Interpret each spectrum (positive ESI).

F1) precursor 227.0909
strong [> 10 %]: 149.0599 [C9H9O2+]; 167.0705 [C9H11O3+]; 168.0739; 177.0547 [C10H9O3+]; 209.0808 [C11H13O4+]; 227.0895 [C11H15O5+ precursor]. weak [≤ 10 %]: 70.0655; 103.0543; 113.9638; 121.0649 [C8H9O+]; 131.0491 [C9H7O+]; 137.0596 [C8H9O2+]; 159.0441 [C10H7O2+]; 178.0583; 184.0605; 186.9914; 191.0704; 205.0021.
Which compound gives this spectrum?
Ion C11H15O5+, likely [M+H]+ of C11H14O5; structure open. Estimated probability 0.97. Observed at 0.5 min.

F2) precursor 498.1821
strong [> 10 %]: 85.0286 [C4H5O2+]; 125.0234; 145.0496 [C6H9O4+]; 157.0497 [C7H9O4+]. weak [≤ 10 %]: 97.0285 [C5H5O2+]; 127.0390 [C6H7O3+]; 139.0391 [C7H7O3+]; 158.0532; 163.0601 [C6H11O5+]; 181.0497 [C9H9O4+]; 193.0499; 223.0605 [C11H11O5+]; 283.0811.
Which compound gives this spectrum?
Level 3: related to the [M+NH4]+ ion of Orcinol gentiobioside, Cc1cc(O)cc(OC2OC(COC3OC(CO)C(O)C(O)C3O)C(O)C(O)C2O)c1, with +O2 (+31.9898 Da). That gives C19H28O14 ([M+NH4]+). Most simply two more oxygens, position undetermined. The link is tentative. Observed at 0.4 min.

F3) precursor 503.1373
strong [> 10 %]: 177.0159 [C7H6NaO4+]; 178.0234 [C7H7NaO4+•]; 340.0761 [C13H17NaO9+•]; 341.0845 [C13H18NaO9+]; 342.0879; 503.1371 [C19H28NaO14+ precursor]. weak [≤ 10 %]: 179.0321 [C7H8NaO4+]; 185.0424 [C6H10NaO5+]; 309.0569 [C12H14NaO8+]; 323.0739.
Which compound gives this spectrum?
Ion C19H28NaO14+, likely [M+Na]+ of C19H28O14; structure open. Likely class: Organooxygen compounds. Estimated probability 0.99. Observed at 0.4 min.
Structure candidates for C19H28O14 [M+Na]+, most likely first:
- COc1cc(O)cc(OC2OC(CO)C(O)C(O)C2O)c1OC1OC(CO)C(O)C(O)C1O (in silico): 11%
- COc1c(OC2OC(CO)C(O)C(O)C2O)ccc(OC2OC(CO)C(O)C(O)C2O)c1O (in silico): 4%
- COc1cc(OC2OC(CO)C(O)C(O)C2O)cc(O)c1OC1OC(CO)C(O)C(O)C1O (in silico): 4%
- something else: 81%

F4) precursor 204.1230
strong [> 10 %]: 60.0448; 81.0700 [C6H9+]; 85.0286 [C4H5O2+]; 95.0855 [C7H11+]; 97.0647 [C6H9O+]; 107.0491 [C7H7O+]; 121.0648 [C8H9O+]; 123.0805; 125.0598 [C7H9O2+]; 139.0753 [C8H11O2+]; 143.0703 [C7H11O3+]; 149.0598; 151.0759 [C9H11O2+]; 163.9404; 167.0703; 169.0869 [C9H13O3+]; 185.0814; 187.0757.
Annotation?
Composition C9H18NO4+; not identified further. Estimated probability 0.94. Observed at 0.7 min.

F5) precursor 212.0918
strong [> 10 %]: 70.0655 [C4H8N+]; 87.0442 [C4H7O2+]; 105.0336 [C7H5O+]; 112.0870; 126.0550 [C6H8NO2+]; 149.0599 [C9H9O2+]; 150.0634; 194.0811 [C10H12NO3+]; 212.0918 [C10H14NO4+ precursor]. weak [≤ 10 %]: 95.0492 [C6H7O+]; 110.0601 [C6H8NO+]; 125.0598 [C7H9O2+]; 127.0587; 153.0547 [C8H9O3+]; 166.0864 [C9H12NO2+]; 167.0702 [C9H11O3+]; 180.0656 [C9H10NO3+]; 195.0636.
Which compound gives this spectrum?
Composition C10H14NO4+; not identified further. Estimated probability 0.99. Observed at 0.4 min.
Structure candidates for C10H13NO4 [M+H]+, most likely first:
- 4-(3-hydroxy-2-methyl-4-oxo-1-pyridinyl)butanoic acid, Cc1c(O)c(=O)ccn1CCCC(=O)O: 26%
- something else: 74%

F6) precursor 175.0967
strong [> 10 %]: 55.0184 [C3H3O+]; 69.0338 [C4H5O+]; 69.0703 [C5H9+]; 83.0857 [C6H11+]; 87.0442 [C4H7O2+]; 93.0699 [C7H9+]; 97.0649 [C6H9O+]; 101.0598 [C5H9O2+]; 111.0805 [C7H11O+]; 115.0754 [C6H11O2+]; 125.0026; 127.0754 [C7H11O2+]; 129.0547 [C6H9O3+]; 129.0910 [C7H13O2+]; 139.0754 [C8H11O2+]; 140.0789; 157.0861 [C8H13O3+]. weak [≤ 10 %]: 111.0441 [C6H7O2+].
Best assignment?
Composition C8H15O4+; not identified further. Estimated probability 1.00. Observed at 0.5 min.

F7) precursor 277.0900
strong [> 10 %]: 245.0631 [C8H14NaO7+]; 277.0891 [C9H18NaO8+ precursor]. weak [≤ 10 %]: 69.0339 [C4H5O+]; 73.0287 [C3H5O2+]; 85.0285 [C4H5O2+]; 97.0284 [C5H5O2+]; 113.0708; 114.0744; 127.0388 [C6H7O3+]; 173.9617; 174.9687; 186.0464; 186.9687; 191.0392; 200.0441; 235.1695; 258.1341; 259.0786 [C9H16NaO7+].
What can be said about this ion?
Ion C9H18NaO8+, likely [M+Na]+ of C9H18O8; structure open. Estimated probability 0.93. Observed at 0.3 min.
Structure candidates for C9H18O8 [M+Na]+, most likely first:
- 2-methoxy-6-(1,2,3-trihydroxypropyl)oxane-3,4,5-triol, COC1OC(C(O)C(O)CO)C(O)C(O)C1O: 10%
- COC1(CO)OC(C(O)CO)C(O)C(O)C1O (in silico): 5%
- something else: 85%

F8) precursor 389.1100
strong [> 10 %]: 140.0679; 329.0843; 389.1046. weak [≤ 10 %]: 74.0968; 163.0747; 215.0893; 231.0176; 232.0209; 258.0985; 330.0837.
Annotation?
Unknown. Observed at 0.6 min.

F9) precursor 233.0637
strong [> 10 %]: 143.0190 [C2H7O7+]; 161.0295; 183.0502 [C5H11O7+]; 201.0370 [C6H10NaO6+]; 233.0630 [C7H14NaO7+ precursor]. weak [≤ 10 %]: 73.0287 [C3H5O2+]; 85.0286 [C4H5O2+]; 97.0285 [C5H5O2+]; 119.0187; 144.0200; 153.0401 [C4H9O6+]; 173.0293; 174.0448; 191.0392; 192.0555; 203.0399; 215.0532 [C7H12NaO6+]; 216.1227.
What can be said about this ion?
Ion C7H14NaO7+, likely [M+Na]+ of C7H14O7; structure open. Likely class: Organooxygen compounds. Estimated probability 0.92. Observed at 0.3 min.

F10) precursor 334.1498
strong [> 10 %]: 85.0286 [C4H5O2+]; 137.0597 [C8H9O2+]; 149.0596; 150.0631. weak [≤ 10 %]: 97.0285; 127.0391 [C6H7O3+]; 138.0630; 145.0496 [C6H9O4+]; 155.0703 [C8H11O3+]; 180.0867 [C6H14NO5+].
Annotation?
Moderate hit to 2-Hydroxy-4-(2-hydroxyethyl)phenyl-beta-D-glucopyranoside, C1(Oc2ccc(CCO)cc2O)OC(CO)C(O)C(O)C1O; C14H20O8 as [M+NH4]+. The formula is firmer than the structure. (Organic oxygen compounds / Organooxygen compounds). Observed at 0.8 min.

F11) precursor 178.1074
strong [> 10 %]: 56.9653; 58.0657; 69.0703 [C5H9+]; 73.0288 [C3H5O2+]; 85.0650 [C5H9O+]; 91.0543; 97.0649 [C6H9O+]; 105.0336; 113.0598 [C6H9O2+]; 119.0493; 125.0598 [C7H9O2+]; 128.9509; 131.0704 [C6H11O3+]; 135.9456; 143.0704 [C7H11O3+]; 146.9616; 147.0441; 161.0815 [C7H13O4+].
Which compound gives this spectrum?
Composition C7H16NO4+; not identified further. Estimated probability 1.00. Observed at 0.5 min.

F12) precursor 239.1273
strong [> 10 %]: 59.0497 [C3H7O+]; 73.0287 [C3H5O2+]; 89.0598 [C4H9O2+]; 105.0335 [C7H5O+]; 133.0864 [C6H13O3+]; 149.0596 [C9H9O2+]; 163.0755 [C10H11O2+]; 195.1225. weak [≤ 10 %]: 90.0631; 93.0701 [C7H9+]; 95.0492 [C6H7O+]; 95.0858; 106.0367; 109.1019; 114.0152; 137.0969; 164.0792; 239.1260 [C13H19O4+ precursor].
Best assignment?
Ion C13H19O4+, likely [M+H]+ of C13H18O4; structure open. Estimated probability 0.94. Observed at 0.1 min.
Structure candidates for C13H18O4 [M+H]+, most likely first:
- 2-[2-(2-methoxyethoxy)ethoxy]-1-phenylethanone, COCCOCCOCC(=O)c1ccccc1: 14%
- 1-(2-hydroxypropoxy)propan-2-yl benzoate, CC(O)COCC(C)OC(=O)c1ccccc1: 9%
- something else: 77%

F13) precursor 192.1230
strong [> 10 %]: 87.0442 [C4H7O2+]; 97.0649 [C6H9O+]; 101.0599 [C5H9O2+]; 111.0806 [C7H11O+]; 115.0755 [C6H11O2+]; 129.0547 [C6H9O3+]; 139.0754 [C8H11O2+]; 157.0862 [C8H13O3+]; 173.0123; 175.0969 [C8H15O4+]. weak [≤ 10 %]: 56.9653; 69.0703 [C5H9+]; 93.0700 [C7H9+]; 127.0756 [C7H11O2+]; 129.0911 [C7H13O2+]; 139.0394; 140.0790; 158.0895.
What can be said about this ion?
Composition C8H18NO4+; not identified further. Estimated probability 1.00. Observed at 0.5 min.

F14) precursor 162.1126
strong [> 10 %]: 84.9599; 85.0286 [C4H5O2+]; 105.0336; 127.0754 [C7H11O2+]; 139.9822. weak [≤ 10 %]: 56.9653; 79.0546; 80.9453; 81.0701 [C6H9+]; 99.0807; 102.9704; 109.0650 [C7H9O+]; 116.9659; 128.0787; 137.9870; 138.9860; 145.0860 [C7H13O3+].
What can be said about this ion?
Ion C7H16NO3+, likely [M+NH4]+ of C7H12O3; structure open. Estimated probability 0.95. Observed at 0.7 min.

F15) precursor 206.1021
strong [> 10 %]: 81.0701 [C6H9+]; 87.0443 [C4H7O2+]; 99.0442 [C5H7O2+]; 125.0598 [C7H9O2+]; 128.1071; 143.0704 [C7H11O3+]; 153.0548 [C8H9O3+]; 171.0653 [C8H11O4+]; 172.0684; 189.0762 [C8H13O5+]. weak [≤ 10 %]: 95.0493 [C6H7O+]; 105.0335 [C7H5O+]; 107.0491 [C7H7O+]; 109.0651 [C7H9O+]; 113.0596 [C6H9O2+]; 129.0547 [C6H9O3+]; 142.1227; 188.1289.
Annotation?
Ion C8H16NO5+, likely [M+NH4]+ of C8H12O5; structure open. Estimated probability 0.98. Observed at 0.5 min.

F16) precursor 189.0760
strong [> 10 %]: 57.0340 [C3H5O+]; 69.0338 [C4H5O+]; 79.0544 [C6H7+]; 81.0701 [C6H9+]; 83.0493 [C5H7O+]; 87.0442 [C4H7O2+]; 95.0492 [C6H7O+]; 97.0649 [C6H9O+]; 99.0441 [C5H7O2+]; 111.0806 [C7H11O+]; 113.0597 [C6H9O2+]; 115.0391 [C5H7O3+]; 125.0598 [C7H9O2+]; 129.0550 [C6H9O3+]; 153.0548 [C8H9O3+]; 155.0703; 171.0657 [C8H11O4+]; 189.0757 [C8H13O5+ precursor].
What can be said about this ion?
Composition C8H13O5+; not identified further. Estimated probability 0.99. Observed at 0.6 min.

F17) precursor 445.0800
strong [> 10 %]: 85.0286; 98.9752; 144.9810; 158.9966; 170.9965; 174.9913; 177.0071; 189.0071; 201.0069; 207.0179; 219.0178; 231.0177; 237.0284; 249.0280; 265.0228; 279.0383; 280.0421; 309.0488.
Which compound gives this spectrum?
Unknown. Observed at 0.3 min.

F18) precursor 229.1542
strong [> 10 %]: 142.0864 [C7H12NO2+]; 229.1549 [C11H21N2O3+ precursor]. weak [≤ 10 %]: 58.0657 [C3H8N+]; 60.0813 [C3H10N+]; 69.0338 [C4H5O+]; 70.0655 [C4H8N+]; 73.0287 [C3H5O2+]; 85.0286 [C4H5O2+]; 96.0443 [C5H6NO+]; 97.0285 [C5H5O2+]; 114.0552 [C5H8NO2+]; 115.0392 [C5H7O3+]; 124.0759 [C7H10NO+]; 127.0392 [C6H7O3+]; 160.0970 [C7H14NO3+]; 170.0333; 170.0809 [C8H12NO3+]; 212.1277 [C11H18NO3+].
Best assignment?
Composition C11H21N2O3+; not identified further. Estimated probability 0.93. Observed at 0.3 min.

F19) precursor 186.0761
strong [> 10 %]: 70.0655 [C4H8N+]; 81.0337 [C5H5O+]; 81.0701 [C6H9+]; 84.9598; 85.0286 [C4H5O2+]; 99.0441 [C5H7O2+]; 109.0648 [C7H9O+]; 111.0443 [C6H7O2+]; 123.0804; 125.0599 [C7H9O2+]; 126.0551 [C6H8NO2+]; 127.0393 [C6H7O3+]; 140.0706 [C7H10NO2+]; 151.0755; 153.0549; 154.0497 [C7H8NO3+]; 168.0656 [C8H10NO3+]; 186.0761 [C8H12NO4+ precursor].
Annotation?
Composition C8H12NO4+; not identified further. Estimated probability 0.99. Observed at 0.4 min.

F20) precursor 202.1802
strong [> 10 %]: 62.0605 [C2H8NO+]; 102.0914 [C5H12NO+]; 202.1801 [C11H24NO2+ precursor]. weak [≤ 10 %]: 57.0703; 85.0648 [C5H9O+]; 103.0946; 123.1169 [C9H15+]; 143.0703; 146.1176 [C7H16NO2+].
What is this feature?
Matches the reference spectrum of 4-Hydroxy-1-(2-hydroxyethyl)-2,2,6,6-tetramethylpiperidine. Formula C11H23NO2, ion [M+H]+, structure OC1CC(C)(C)N(CCO)C(C)(C)C1. Regioisomers cannot be ruled out by MS2. Observed at 0.4 min.

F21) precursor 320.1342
strong [> 10 %]: 85.0286 [C4H5O2+]; 109.0285 [C6H5O2+]; 141.0547 [C7H9O3+]. weak [≤ 10 %]: 61.0290; 69.0339; 91.0391; 97.0285 [C5H5O2+]; 99.0441; 110.0318; 127.0391 [C6H7O3+]; 142.0582; 145.0496 [C6H9O4+]; 157.0499; 180.0870.
Identity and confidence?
Ion C13H22NO8+, likely [M+NH4]+ of C13H18O8; structure open. Likely class: Organooxygen compounds. Estimated probability 1.00. Observed at 0.5 min.
Structure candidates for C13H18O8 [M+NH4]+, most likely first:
- Methoxybenzenediol + O-Hex, COc1cc(O)ccc1OC1OC(CO)C(O)C(O)C1O: 26%
- COc1cc(O)cc(OC2OC(CO)C(O)C(O)C2O)c1: 13%
- Tachioside, COc1cc(OC2OC(CO)C(O)C(O)C2O)ccc1O: 12%
- COc1ccc(O)c(OC2OC(CO)C(O)C(O)C2O)c1: 7%
- COc1c(O)cccc1OC1OC(CO)C(O)C(O)C1O: 6%
- something else: 36%

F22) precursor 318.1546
strong [> 10 %]: 85.0286 [C4H5O2+]; 97.0285 [C5H5O2+]; 121.0649 [C8H9O+]; 127.0391 [C6H7O3+]; 145.0497 [C6H9O4+]; 180.0868 [C6H14NO5+]; 187.0755 [C12H11O2+]; 205.0861 [C12H13O3+]. weak [≤ 10 %]: 61.0289 [C2H5O2+]; 69.0339 [C4H5O+]; 86.0319; 91.0391 [C3H7O3+]; 99.0442 [C5H7O2+]; 109.0286 [C6H5O2+]; 122.0682; 163.0603 [C6H11O5+]; 229.0859 [C14H13O3+]; 247.0967 [C14H15O4+].
Identity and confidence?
Composition C14H24NO7+; not identified further. Likely class: Organooxygen compounds. Estimated probability 1.00. Observed at 0.7 min.

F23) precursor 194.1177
strong [> 10 %]: 87.0442 [C4H7O2+]; 89.0598; 99.0442 [C5H7O2+]; 108.0808 [C7H10N+]; 135.0440 [C8H7O2+]; 173.0123; 194.1177 [C11H16NO2+ precursor]. weak [≤ 10 %]: 56.9653; 69.0703 [C5H9+]; 71.0495 [C4H7O+]; 107.0493 [C7H7O+]; 107.0855 [C8H11+]; 109.0842; 133.0861; 135.0802 [C9H11O+]; 140.0788; 149.0963 [C10H13O+]; 191.0225.
Which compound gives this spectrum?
Composition C11H16NO2+; not identified further. Estimated probability 0.99. Observed at 0.5 min.

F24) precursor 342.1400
strong [> 10 %]: 69.0339 [C4H5O+]; 73.0287 [C3H5O2+]; 85.0285 [C4H5O2+]; 97.0285 [C5H5O2+]; 99.0443 [C5H7O2+]; 103.0390 [C4H7O3+]; 105.0336 [C7H5O+]; 109.0286 [C6H5O2+]; 115.0390 [C5H7O3+]; 127.0390 [C6H7O3+]; 145.0496 [C6H9O4+]; 157.0496 [C7H9O4+]; 163.0605 [C6H11O5+]; 163.0756 [C10H11O2+]; 175.0600 [C7H11O5+]; 307.1018 [C12H19O9+]. weak [≤ 10 %]: 57.0340 [C3H5O+]; 133.0494 [C5H9O4+].
What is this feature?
Ion C12H24NO10+, likely [M+NH4]+ of C12H20O10; structure open. Estimated probability 0.97. Observed at 0.4 min.

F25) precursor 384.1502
strong [> 10 %]: 73.0286 [C3H5O2+]; 85.0284 [C4H5O2+]; 97.0285 [C5H5O2+]; 115.0388 [C5H7O3+]; 157.0497 [C7H9O4+]; 217.0704 [C9H13O6+]; 219.0178; 237.0273; 339.0742. weak [≤ 10 %]: 69.0339 [C4H5O+]; 98.9753; 127.0392 [C6H7O3+]; 140.0681; 158.0527; 187.0278; 199.0281; 274.0095.
Best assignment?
Ion C14H26NO11+, likely [M+NH4]+ of C14H22O11; structure open. Likely class: Organooxygen compounds. Estimated probability 0.97. Observed at 0.8 min.

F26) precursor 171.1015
strong [> 10 %]: 72.0447; 79.0545 [C6H7+]; 81.0701 [C6H9+]; 83.0493 [C5H7O+]; 89.0711; 95.0492 [C6H7O+]; 97.0649 [C6H9O+]; 109.0649 [C7H9O+]; 111.0442 [C6H7O2+]; 111.0805 [C7H11O+]; 125.0598 [C7H9O2+]; 125.0962; 130.9665; 139.0394; 143.1068 [C8H15O2+]; 148.9771; 153.0548; 153.0911 [C9H13O2+].
Annotation?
Ion C9H15O3+, likely [M+H]+ of C9H14O3; structure open. Estimated probability 0.91. Observed at 0.6 min.

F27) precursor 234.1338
strong [> 10 %]: 84.9598; 95.0492 [C6H7O+]; 99.0441 [C5H7O2+]; 111.0805 [C7H11O+]; 113.0596 [C6H9O2+]; 135.0806 [C9H11O+]; 139.0750 [C8H11O2+]; 141.0547 [C7H9O3+]; 153.0910 [C9H13O2+]; 163.0755 [C10H11O2+]; 181.0859 [C10H13O3+]; 185.0482; 187.0282; 187.0754; 199.0966 [C10H15O4+]; 200.0994; 215.0571; 215.0890.
What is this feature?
Ion C10H20NO5+, likely [M+NH4]+ of C10H16O5; structure open. Estimated probability 0.97. Observed at 0.8 min.

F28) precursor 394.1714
strong [> 10 %]: 137.0597 [C8H9O2+]; 165.0548 [C9H9O3+]; 197.0809 [C10H13O4+]; 198.0847. weak [≤ 10 %]: 85.0286 [C4H5O2+]; 109.0645 [C7H9O+]; 123.0440; 133.0284 [C8H5O2+]; 138.0631; 147.0442; 166.0582; 167.0706; 179.0702 [C10H11O3+].
What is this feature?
Ion C16H28NO10+, likely [M+NH4]+ of C16H24O10; structure open. Estimated probability 1.00. Observed at 0.4 min.
Structure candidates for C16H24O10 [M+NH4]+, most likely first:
- Guaiacylglycerol 2-glucoside, COc1cc(C(O)C(CO)OC2OC(CO)C(O)C(O)C2O)ccc1O: 6%
- COc1cc(C(O)C(O)CO)ccc1OC1OC(CO)C(O)C(O)C1O: 6%
- something else: 88%

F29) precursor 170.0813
strong [> 10 %]: 126.0550 [C6H8NO2+]; 170.0813 [C8H12NO3+ precursor]. weak [≤ 10 %]: 56.9653; 70.0655 [C4H8N+]; 71.0495 [C4H7O+]; 89.0710; 95.0492 [C6H7O+]; 109.0285 [C6H5O2+]; 109.0649 [C7H9O+]; 111.0441 [C6H7O2+]; 112.0870; 125.0599 [C7H9O2+]; 127.0585; 128.0234; 138.0550 [C7H8NO2+]; 141.0546 [C7H9O3+]; 146.9950; 152.0707 [C8H10NO2+].
Which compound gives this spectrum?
Composition C8H12NO3+; not identified further. Estimated probability 0.99. Observed at 0.4 min.

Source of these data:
Sample origin: Homo sapiens
Acquired on: Q Exactive
Extract: ethanol-water (9:1)
Material: arm skin swab
Method: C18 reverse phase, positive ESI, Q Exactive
Time: day 3
Tags: SEED, untargeted metabolomics, fecal
MassIVE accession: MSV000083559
